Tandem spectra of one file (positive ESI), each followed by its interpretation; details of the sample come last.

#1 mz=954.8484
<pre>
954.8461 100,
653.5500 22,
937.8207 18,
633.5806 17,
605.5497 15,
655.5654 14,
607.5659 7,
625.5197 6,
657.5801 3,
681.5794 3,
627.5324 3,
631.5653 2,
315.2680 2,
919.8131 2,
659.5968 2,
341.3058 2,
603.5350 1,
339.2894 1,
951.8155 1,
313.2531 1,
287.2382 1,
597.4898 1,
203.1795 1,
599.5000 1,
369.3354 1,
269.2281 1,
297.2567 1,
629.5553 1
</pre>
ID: triacylglycerol; TG 58:5; C61H108O6; [M+NH4]+. Retention time: 10.7 min.
Assigned peaks: 954.8461 = C61H112NO6+ (precursor) | 937.8207 = C61H109O6+ (NH3 lost) | 919.8131 = C61H107O5+ (H2O + NH3 lost) | 681.5794 = C45H77O4+ | 659.5968 = C43H79O4+ | 657.5801 = C43H77O4+ | 655.5654 = C43H75O4+ | 653.5500 = C43H73O4+ | 633.5806 = C41H77O4+ | 631.5653 = C41H75O4+ | 625.5197 = C41H69O4+ | 607.5659 = C39H75O4+ | 605.5497 = C39H73O4+ | 603.5350 = C39H71O4+ | 597.4898 = C39H65O4+ | 369.3354 = C23H45O3+ | 341.3058 = C21H41O3+ | 339.2894 = C21H39O3+ | 315.2680 = C22H35O+ | 313.2531 = C22H33O+ | 287.2382 = C20H31O+ | 203.1795 = C15H23+

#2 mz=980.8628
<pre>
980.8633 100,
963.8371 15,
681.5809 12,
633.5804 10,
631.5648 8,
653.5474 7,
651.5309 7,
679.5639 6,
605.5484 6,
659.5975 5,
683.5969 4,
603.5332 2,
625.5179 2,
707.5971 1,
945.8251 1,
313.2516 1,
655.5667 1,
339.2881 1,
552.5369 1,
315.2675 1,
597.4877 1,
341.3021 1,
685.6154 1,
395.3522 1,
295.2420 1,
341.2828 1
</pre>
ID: Level 3: TG 60:6 | C63H110O6 | [M+NH4]+. Only the total of carbons and double bonds is known. Retention time: 10.7 min.
Assigned peaks: 980.8633 = C63H114NO6+ (precursor) | 963.8371 = C63H111O6+ (NH3 lost) | 945.8251 = C63H109O5+ (H2O + NH3 lost) | 707.5971 = C47H79O4+ | 683.5969 = C45H79O4+ | 681.5809 = C45H77O4+ | 679.5639 = C45H75O4+ | 659.5975 = C43H79O4+ | 655.5667 = C43H75O4+ | 633.5804 = C41H77O4+ | 631.5648 = C41H75O4+ | 625.5179 = C41H69O4+ | 605.5484 = C39H73O4+ | 603.5332 = C39H71O4+ | 597.4877 = C39H65O4+ | 552.5369 = C35H70NO3+ | 315.2675 = C22H35O+ | 313.2516 = C22H33O+

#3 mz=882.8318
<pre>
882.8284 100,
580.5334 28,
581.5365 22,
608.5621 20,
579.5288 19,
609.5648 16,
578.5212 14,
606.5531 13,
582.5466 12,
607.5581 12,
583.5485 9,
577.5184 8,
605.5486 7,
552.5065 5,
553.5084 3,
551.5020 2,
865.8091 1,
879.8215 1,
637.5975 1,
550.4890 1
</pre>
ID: No confident match or formula. Retention time: 10.8 min.

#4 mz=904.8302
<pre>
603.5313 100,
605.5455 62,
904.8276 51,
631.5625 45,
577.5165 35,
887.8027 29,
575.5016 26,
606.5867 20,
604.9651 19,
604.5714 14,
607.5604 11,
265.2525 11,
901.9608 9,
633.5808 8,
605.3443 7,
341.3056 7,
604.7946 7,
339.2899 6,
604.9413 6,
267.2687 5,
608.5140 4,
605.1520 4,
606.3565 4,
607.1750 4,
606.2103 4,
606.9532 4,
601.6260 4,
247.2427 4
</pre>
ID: Precursor ion composition C57H110NO6+; no structure assigned. Retention time: 10.8 min.
Assigned peaks: 904.8276 = C57H110NO6+ (precursor) | 633.5808 = C41H77O4+ | 606.5867 = C39H76NO3+ | 604.5714 = C39H74NO3+ | 575.5016 = C37H67O4+ | 341.3056 = C21H41O3+ | 339.2899 = C21H39O3+ | 267.2687 = C18H35O+ | 265.2525 = C18H33O+

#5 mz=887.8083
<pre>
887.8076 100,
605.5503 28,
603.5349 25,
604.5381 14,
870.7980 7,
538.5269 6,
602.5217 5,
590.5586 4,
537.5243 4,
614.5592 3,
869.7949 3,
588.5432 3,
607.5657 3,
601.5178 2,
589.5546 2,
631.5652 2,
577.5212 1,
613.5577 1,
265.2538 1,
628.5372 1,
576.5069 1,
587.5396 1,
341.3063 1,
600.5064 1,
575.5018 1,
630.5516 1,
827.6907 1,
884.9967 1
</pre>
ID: Likely formula C57H106O6 ([M+H]+, ion C57H107O6+). (p = 0.93). Retention time: 10.8 min.
Assigned peaks: 887.8076 = C57H107O6+ (precursor) | 869.7949 = C57H105O5+ (H2O lost) | 631.5652 = C41H75O4+ | 613.5577 = C41H73O3+ | 607.5657 = C39H75O4+ | 605.5503 = C39H73O4+ | 603.5349 = C39H71O4+ | 601.5178 = C39H69O4+ | 589.5546 = C39H73O3+ | 587.5396 = C39H71O3+ | 577.5212 = C37H69O4+ | 537.5243 = C35H69O3+ | 341.3063 = C21H41O3+ | 265.2538 = C18H33O+

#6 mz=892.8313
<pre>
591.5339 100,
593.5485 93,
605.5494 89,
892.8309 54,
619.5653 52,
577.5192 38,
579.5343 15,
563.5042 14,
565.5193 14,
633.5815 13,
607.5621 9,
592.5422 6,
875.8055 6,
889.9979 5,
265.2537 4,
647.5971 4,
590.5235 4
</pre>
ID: triacylglycerol; TG 53:1; C56H106O6; [M+NH4]+. Sum composition; the individual chains are not resolved. Retention time: 10.8 min.
Assigned peaks: 892.8309 = C56H110NO6+ (precursor) | 875.8055 = C56H107O6+ (NH3 lost) | 633.5815 = C41H77O4+ | 619.5653 = C40H75O4+ | 605.5494 = C39H73O4+ | 593.5485 = C38H73O4+ | 591.5339 = C38H71O4+ | 579.5343 = C37H71O4+ | 577.5192 = C37H69O4+ | 565.5193 = C36H69O4+ | 563.5042 = C36H67O4+ | 265.2537 = C18H33O+

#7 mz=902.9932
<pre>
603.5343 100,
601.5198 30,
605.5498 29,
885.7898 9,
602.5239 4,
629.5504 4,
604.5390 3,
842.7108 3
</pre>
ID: Unknown. Retention time: 10.8 min.

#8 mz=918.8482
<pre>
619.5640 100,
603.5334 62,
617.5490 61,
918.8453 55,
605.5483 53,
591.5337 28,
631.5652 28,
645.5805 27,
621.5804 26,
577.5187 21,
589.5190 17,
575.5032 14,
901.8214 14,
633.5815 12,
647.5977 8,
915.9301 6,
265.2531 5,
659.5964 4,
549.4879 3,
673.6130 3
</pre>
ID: Level 3: TG 55:2 | C58H108O6 | [M+NH4]+. Retention time: 10.9 min.
Assigned peaks: 918.8453 = C58H112NO6+ (precursor) | 901.8214 = C58H109O6+ (NH3 lost) | 647.5977 = C42H79O4+ | 645.5805 = C42H77O4+ | 633.5815 = C41H77O4+ | 631.5652 = C41H75O4+ | 621.5804 = C40H77O4+ | 619.5640 = C40H75O4+ | 617.5490 = C40H73O4+ | 603.5334 = C39H71O4+ | 591.5337 = C38H71O4+ | 589.5190 = C38H69O4+ | 577.5187 = C37H69O4+ | 575.5032 = C37H67O4+ | 265.2531 = C18H33O+

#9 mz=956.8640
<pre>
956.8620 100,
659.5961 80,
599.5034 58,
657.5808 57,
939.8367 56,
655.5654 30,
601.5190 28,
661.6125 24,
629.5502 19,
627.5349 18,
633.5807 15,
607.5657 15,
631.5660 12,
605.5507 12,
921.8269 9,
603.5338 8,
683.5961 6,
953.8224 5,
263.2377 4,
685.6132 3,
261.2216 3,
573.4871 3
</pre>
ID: triacylglycerol; TG 58:4; C61H110O6; [M+NH4]+. Retention time: 10.9 min.
Assigned peaks: 956.8620 = C61H114NO6+ (precursor) | 939.8367 = C61H111O6+ (NH3 lost) | 921.8269 = C61H109O5+ (H2O + NH3 lost) | 685.6132 = C45H81O4+ | 683.5961 = C45H79O4+ | 661.6125 = C43H81O4+ | 659.5961 = C43H79O4+ | 657.5808 = C43H77O4+ | 655.5654 = C43H75O4+ | 633.5807 = C41H77O4+ | 631.5660 = C41H75O4+ | 629.5502 = C41H73O4+ | 627.5349 = C41H71O4+ | 607.5657 = C39H75O4+ | 605.5507 = C39H73O4+ | 603.5338 = C39H71O4+ | 601.5190 = C39H69O4+ | 599.5034 = C39H67O4+ | 263.2377 = C18H31O+

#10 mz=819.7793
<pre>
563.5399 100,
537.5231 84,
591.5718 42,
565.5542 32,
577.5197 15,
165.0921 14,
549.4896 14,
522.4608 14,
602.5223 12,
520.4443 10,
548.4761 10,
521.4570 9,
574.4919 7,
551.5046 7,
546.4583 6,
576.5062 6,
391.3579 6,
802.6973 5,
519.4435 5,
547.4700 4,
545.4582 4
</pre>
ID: Likely formula C53H102O5 ([M+H]+, ion C53H103O5+). (p = 0.92). Retention time: 10.9 min.
Assigned peaks: 591.5718 = C39H75O3+ | 577.5197 = C37H69O4+ | 565.5542 = C37H73O3+ | 563.5399 = C37H71O3+ | 551.5046 = C35H67O4+ | 549.4896 = C35H65O4+ | 537.5231 = C35H69O3+ | 521.4570 = C33H61O4+ | 391.3579 = C26H47O2+ | 165.0921 = C10H13O2+

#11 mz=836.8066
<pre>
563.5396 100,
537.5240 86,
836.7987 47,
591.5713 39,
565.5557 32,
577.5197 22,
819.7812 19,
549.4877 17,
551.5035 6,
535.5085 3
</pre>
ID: Best ion formula, uncertain: C53H106NO5+. Retention time: 10.9 min.
Assigned peaks: 819.7812 = C53H103O5+ (NH3 lost) | 591.5713 = C39H75O3+ | 565.5557 = C37H73O3+ | 563.5396 = C37H71O3+ | 551.5035 = C35H67O4+ | 537.5240 = C35H69O3+

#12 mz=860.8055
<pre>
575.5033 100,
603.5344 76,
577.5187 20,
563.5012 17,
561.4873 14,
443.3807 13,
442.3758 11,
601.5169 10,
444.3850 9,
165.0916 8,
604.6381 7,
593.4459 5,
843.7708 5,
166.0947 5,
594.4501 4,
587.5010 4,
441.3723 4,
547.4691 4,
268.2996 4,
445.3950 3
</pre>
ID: Likely formula C55H102O5 ([M+NH4]+, ion C55H106NO5+). (p = 0.92). Retention time: 10.9 min.
Assigned peaks: 604.6381 = C41H82NO+ | 603.5344 = C39H71O4+ | 577.5187 = C37H69O4+ | 575.5033 = C37H67O4+ | 561.4873 = C36H65O4+ | 444.3850 = C29H50NO2+ | 165.0916 = C10H13O2+

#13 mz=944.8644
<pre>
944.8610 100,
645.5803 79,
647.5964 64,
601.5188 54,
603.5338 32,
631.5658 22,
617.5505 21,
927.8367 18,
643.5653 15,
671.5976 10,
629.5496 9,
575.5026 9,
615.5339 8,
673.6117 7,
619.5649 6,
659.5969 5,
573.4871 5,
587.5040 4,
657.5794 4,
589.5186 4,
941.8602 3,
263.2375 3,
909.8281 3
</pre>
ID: Level 3: TG 57:3 | C60H110O6 | [M+NH4]+. Sum composition; the individual chains are not resolved. Retention time: 10.9 min.
Assigned peaks: 944.8610 = C60H114NO6+ (precursor) | 927.8367 = C60H111O6+ (NH3 lost) | 673.6117 = C44H81O4+ | 671.5976 = C44H79O4+ | 659.5969 = C43H79O4+ | 647.5964 = C42H79O4+ | 645.5803 = C42H77O4+ | 643.5653 = C42H75O4+ | 631.5658 = C41H75O4+ | 629.5496 = C41H73O4+ | 619.5649 = C40H75O4+ | 617.5505 = C40H73O4+ | 615.5339 = C40H71O4+ | 603.5338 = C39H71O4+ | 601.5188 = C39H69O4+ | 589.5186 = C38H69O4+ | 587.5040 = C38H67O4+ | 575.5026 = C37H67O4+ | 573.4871 = C37H65O4+

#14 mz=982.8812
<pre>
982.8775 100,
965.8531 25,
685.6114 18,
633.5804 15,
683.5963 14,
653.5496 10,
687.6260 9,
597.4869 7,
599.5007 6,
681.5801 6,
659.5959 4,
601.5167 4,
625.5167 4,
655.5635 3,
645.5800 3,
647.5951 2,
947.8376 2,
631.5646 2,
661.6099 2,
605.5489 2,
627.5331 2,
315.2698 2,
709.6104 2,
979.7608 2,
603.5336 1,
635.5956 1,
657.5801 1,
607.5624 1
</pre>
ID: [M+NH4]+ of TG 60:5, C63H112O6 (rule-based lipid annotation). Retention time: 10.9 min.
Assigned peaks: 982.8775 = C63H116NO6+ (precursor) | 965.8531 = C63H113O6+ (NH3 lost) | 685.6114 = C45H81O4+ | 683.5963 = C45H79O4+ | 681.5801 = C45H77O4+ | 659.5959 = C43H79O4+ | 657.5801 = C43H77O4+ | 653.5496 = C43H73O4+ | 645.5800 = C42H77O4+ | 635.5956 = C41H79O4+ | 633.5804 = C41H77O4+ | 631.5646 = C41H75O4+ | 627.5331 = C41H71O4+ | 605.5489 = C39H73O4+ | 603.5336 = C39H71O4+ | 597.4869 = C39H65O4+ | 315.2698 = C22H35O+

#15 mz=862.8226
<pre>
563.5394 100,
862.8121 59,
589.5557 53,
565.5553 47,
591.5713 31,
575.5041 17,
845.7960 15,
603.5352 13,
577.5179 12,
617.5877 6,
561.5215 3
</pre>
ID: Tentative: TG O-52:2 (C55H104O5, [M+NH4]+). Retention time: 10.9 min.
Assigned peaks: 845.7960 = C55H105O5+ (NH3 lost) | 589.5557 = C39H73O3+ | 577.5179 = C37H69O4+ | 565.5553 = C37H73O3+ | 563.5394 = C37H71O3+

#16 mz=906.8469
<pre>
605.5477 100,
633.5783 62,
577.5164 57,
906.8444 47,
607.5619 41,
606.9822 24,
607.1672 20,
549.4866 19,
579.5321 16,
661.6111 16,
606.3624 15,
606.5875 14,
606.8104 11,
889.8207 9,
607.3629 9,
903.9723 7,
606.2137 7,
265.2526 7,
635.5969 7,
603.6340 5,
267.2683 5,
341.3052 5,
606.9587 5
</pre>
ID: Level 3: TG 54:1 | C57H108O6 | [M+NH4]+. Sum composition; the individual chains are not resolved. Retention time: 10.9 min.
Assigned peaks: 906.8444 = C57H112NO6+ (precursor) | 889.8207 = C57H109O6+ (NH3 lost) | 661.6111 = C43H81O4+ | 635.5969 = C41H79O4+ | 549.4866 = C35H65O4+ | 341.3052 = C21H41O3+ | 267.2683 = C18H35O+ | 265.2526 = C18H33O+

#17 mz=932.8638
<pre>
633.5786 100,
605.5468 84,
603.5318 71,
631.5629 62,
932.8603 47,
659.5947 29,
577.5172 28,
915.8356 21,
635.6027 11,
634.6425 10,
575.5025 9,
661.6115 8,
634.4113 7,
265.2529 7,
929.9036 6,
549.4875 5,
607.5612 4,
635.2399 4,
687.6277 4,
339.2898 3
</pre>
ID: [M+NH4]+ of TG 56:2, C59H110O6 (rule-based lipid annotation). Retention time: 10.9 min.
Assigned peaks: 932.8603 = C59H114NO6+ (precursor) | 915.8356 = C59H111O6+ (NH3 lost) | 661.6115 = C43H81O4+ | 635.6027 = C41H79O4+ | 577.5172 = C37H69O4+ | 575.5025 = C37H67O4+ | 549.4875 = C35H65O4+ | 265.2529 = C18H33O+

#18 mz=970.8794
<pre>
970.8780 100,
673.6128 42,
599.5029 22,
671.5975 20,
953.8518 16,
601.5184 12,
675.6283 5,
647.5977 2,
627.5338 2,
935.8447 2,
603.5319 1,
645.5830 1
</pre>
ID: triacylglycerol; TG 59:4; C62H112O6; [M+NH4]+. Retention time: 10.9 min.
Assigned peaks: 970.8780 = C62H116NO6+ (precursor) | 953.8518 = C62H113O6+ (NH3 lost) | 935.8447 = C62H111O5+ (H2O + NH3 lost) | 675.6283 = C44H83O4+ | 673.6128 = C44H81O4+ | 671.5975 = C44H79O4+ | 647.5977 = C42H79O4+ | 627.5338 = C41H71O4+ | 601.5184 = C39H69O4+ | 599.5029 = C39H67O4+

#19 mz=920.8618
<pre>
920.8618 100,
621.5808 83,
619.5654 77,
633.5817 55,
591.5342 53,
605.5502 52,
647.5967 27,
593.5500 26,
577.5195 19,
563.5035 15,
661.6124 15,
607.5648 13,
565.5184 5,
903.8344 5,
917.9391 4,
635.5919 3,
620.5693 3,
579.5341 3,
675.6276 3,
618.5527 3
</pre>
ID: Level 3: TG 55:1 | C58H110O6 | [M+NH4]+. Retention time: 11.0 min.
Assigned peaks: 920.8618 = C58H114NO6+ (precursor) | 661.6124 = C43H81O4+ | 647.5967 = C42H79O4+ | 633.5817 = C41H77O4+ | 621.5808 = C40H77O4+ | 619.5654 = C40H75O4+ | 607.5648 = C39H75O4+ | 605.5502 = C39H73O4+ | 593.5500 = C38H73O4+ | 591.5342 = C38H71O4+ | 577.5195 = C37H69O4+ | 565.5184 = C36H69O4+ | 563.5035 = C36H67O4+

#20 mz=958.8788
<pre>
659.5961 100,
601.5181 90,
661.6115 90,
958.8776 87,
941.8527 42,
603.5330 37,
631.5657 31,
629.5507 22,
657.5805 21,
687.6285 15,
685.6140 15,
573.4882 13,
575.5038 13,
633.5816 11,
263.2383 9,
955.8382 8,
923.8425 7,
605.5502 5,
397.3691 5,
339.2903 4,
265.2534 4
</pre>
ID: [M+NH4]+ of TG 58:3, C61H112O6 (rule-based lipid annotation). Only the total of carbons and double bonds is known. Retention time: 11.0 min.
Assigned peaks: 958.8776 = C61H116NO6+ (precursor) | 941.8527 = C61H113O6+ (NH3 lost) | 923.8425 = C61H111O5+ (H2O + NH3 lost) | 687.6285 = C45H83O4+ | 685.6140 = C45H81O4+ | 661.6115 = C43H81O4+ | 659.5961 = C43H79O4+ | 657.5805 = C43H77O4+ | 633.5816 = C41H77O4+ | 631.5657 = C41H75O4+ | 629.5507 = C41H73O4+ | 605.5502 = C39H73O4+ | 603.5330 = C39H71O4+ | 601.5181 = C39H69O4+ | 575.5038 = C37H67O4+ | 573.4882 = C37H65O4+ | 397.3691 = C25H49O3+ | 263.2383 = C18H31O+

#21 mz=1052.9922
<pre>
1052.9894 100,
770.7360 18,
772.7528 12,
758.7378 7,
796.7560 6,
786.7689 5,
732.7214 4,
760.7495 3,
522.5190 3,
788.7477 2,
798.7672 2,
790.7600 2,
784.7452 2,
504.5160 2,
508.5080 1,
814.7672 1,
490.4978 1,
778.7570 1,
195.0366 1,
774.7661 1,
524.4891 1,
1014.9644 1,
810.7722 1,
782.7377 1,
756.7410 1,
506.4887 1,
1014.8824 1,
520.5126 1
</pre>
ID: Not annotated. Retention time: 11.0 min.

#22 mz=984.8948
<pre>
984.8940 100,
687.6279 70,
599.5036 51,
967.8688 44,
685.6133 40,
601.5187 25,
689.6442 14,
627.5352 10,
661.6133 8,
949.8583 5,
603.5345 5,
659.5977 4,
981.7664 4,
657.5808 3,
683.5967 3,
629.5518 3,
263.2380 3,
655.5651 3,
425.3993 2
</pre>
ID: [M+NH4]+ of TG 60:4, C63H114O6 (rule-based lipid annotation). Retention time: 11.1 min.
Assigned peaks: 984.8940 = C63H118NO6+ (precursor) | 967.8688 = C63H115O6+ (NH3 lost) | 949.8583 = C63H113O5+ (H2O + NH3 lost) | 689.6442 = C45H85O4+ | 687.6279 = C45H83O4+ | 685.6133 = C45H81O4+ | 683.5967 = C45H79O4+ | 661.6133 = C43H81O4+ | 659.5977 = C43H79O4+ | 657.5808 = C43H77O4+ | 629.5518 = C41H73O4+ | 627.5352 = C41H71O4+ | 603.5345 = C39H71O4+ | 601.5187 = C39H69O4+ | 599.5036 = C39H67O4+ | 263.2380 = C18H31O+

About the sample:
Organism: Homo sapiens
Study design: Lipidomics of subcutaneous white adipose tissue biopsies from patients carrying different hormone-sensitive lipase (HSL) variants. The design compares wild type, heterozygous and knockout HSL carriers.
Run details: material: white subcutaneous adipose tissue; method: QTOF positive mode
Data set: Metabolomics Workbench ST000662 - GNPS - Lipidomics of hormone-sensitive lipase variants
